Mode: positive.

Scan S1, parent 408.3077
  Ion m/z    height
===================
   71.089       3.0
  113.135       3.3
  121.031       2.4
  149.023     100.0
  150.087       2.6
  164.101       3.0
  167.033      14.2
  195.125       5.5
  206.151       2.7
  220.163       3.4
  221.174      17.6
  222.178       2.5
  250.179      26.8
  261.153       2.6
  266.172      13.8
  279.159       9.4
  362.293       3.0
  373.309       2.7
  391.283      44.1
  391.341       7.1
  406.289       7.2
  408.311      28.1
Main product ions: 391.283 C24H39O4+, 149.023 C8H5O3+. Composition C24H42NO4+; not identified further. Likely class: Benzene and substituted derivatives. Confidence 0.99. Elutes at 184 s.

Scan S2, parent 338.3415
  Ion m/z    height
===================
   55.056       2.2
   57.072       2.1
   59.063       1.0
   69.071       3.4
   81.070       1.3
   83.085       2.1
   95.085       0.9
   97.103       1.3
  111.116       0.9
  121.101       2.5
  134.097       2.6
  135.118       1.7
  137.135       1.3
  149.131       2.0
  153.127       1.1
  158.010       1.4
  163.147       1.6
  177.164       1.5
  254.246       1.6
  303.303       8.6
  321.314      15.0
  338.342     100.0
Fragments: 321.314 C22H41O+, 303.303 C22H39+, 121.101 C9H13+, 69.071 C5H9+. Composition C22H44NO+; not identified further. Confidence 1.00. Elutes at 266 s.

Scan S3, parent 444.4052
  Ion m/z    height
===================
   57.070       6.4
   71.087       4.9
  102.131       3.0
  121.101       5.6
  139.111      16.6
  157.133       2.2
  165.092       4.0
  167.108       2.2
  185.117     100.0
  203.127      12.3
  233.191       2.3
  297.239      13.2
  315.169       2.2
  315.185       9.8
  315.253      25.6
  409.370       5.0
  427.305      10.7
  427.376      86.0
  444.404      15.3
Main product ions: 427.376 C26H51O4+, 315.253 C18H35O4+, 185.117 C10H17O3+. Composition C26H54NO4+; not identified further. Likely class: Fatty Acyls. Confidence 1.00. Elutes at 333 s.

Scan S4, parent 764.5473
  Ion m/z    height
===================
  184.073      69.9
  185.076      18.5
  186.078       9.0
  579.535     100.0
Main product ions: 579.535 C37H71O4+, 184.073 C5H15NO4P+. Lipid PS 34:0 (C40H78NO10P, [M+H]+); chains and positions are not fixed. Confidence 1.00. Elutes at 483 s.

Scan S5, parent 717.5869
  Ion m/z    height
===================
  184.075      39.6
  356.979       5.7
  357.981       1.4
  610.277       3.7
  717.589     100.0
Fragments are those of a sphingomyelin. Mass fits SM 35:1;O2, C40H81N2O6P, as [M+H]+. Elutes at 485 s.

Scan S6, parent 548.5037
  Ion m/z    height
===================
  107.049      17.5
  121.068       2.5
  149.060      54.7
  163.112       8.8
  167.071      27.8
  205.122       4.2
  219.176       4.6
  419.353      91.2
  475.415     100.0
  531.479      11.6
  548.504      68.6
Fragment formulas: 475.415 C31H55O3+, 419.353 C27H47O3+, 167.071 C9H11O3+, 149.060 C9H9O2+. Composition C35H66NO3+; not identified further. Confidence 1.00. Elutes at 489 s.

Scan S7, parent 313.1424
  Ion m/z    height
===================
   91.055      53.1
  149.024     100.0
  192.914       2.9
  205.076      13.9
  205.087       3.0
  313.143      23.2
Peaks explained: 149.024 C8H5O3+, 91.055 C7H7+. Benzyl butyl phthalate, CCCCOC(=O)c1ccccc1C(=O)OCc1ccccc1 or a close isomer (C19H20O4, [M+H]+). Likely class: Benzene and substituted derivatives. Confidence 0.90. Elutes at 494 s.
Candidates for C19H20O4 [M+H]+, with the chance of each: Benzyl butyl phthalate, CCCCOC(=O)c1ccccc1C(=O)OCc1ccccc1, p=0.90; something else, p=0.10

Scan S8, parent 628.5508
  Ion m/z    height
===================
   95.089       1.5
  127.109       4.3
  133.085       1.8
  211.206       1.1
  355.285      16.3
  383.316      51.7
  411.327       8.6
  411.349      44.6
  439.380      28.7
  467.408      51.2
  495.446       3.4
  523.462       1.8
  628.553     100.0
Peaks explained: 467.408 C29H55O4+, 411.349 C25H47O4+, 383.316 C23H43O4+. triacylglycerol; TG 34:0; C37H70O6; [M+NH4]+. Elutes at 498 s.

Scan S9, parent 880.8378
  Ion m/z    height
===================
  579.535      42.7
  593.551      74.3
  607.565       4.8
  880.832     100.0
Peaks explained: 607.565 C39H75O4+, 593.551 C38H73O4+, 579.535 C37H71O4+. C55H110NO6+; most likely C55H106O6 as [M+NH4]+. No structure assigned. Likely class: Glycerolipids. Confidence 1.00. Elutes at 660 s.

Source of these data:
Sample metadata: method: positive mode; run type: standard; material: lipid standards
Project: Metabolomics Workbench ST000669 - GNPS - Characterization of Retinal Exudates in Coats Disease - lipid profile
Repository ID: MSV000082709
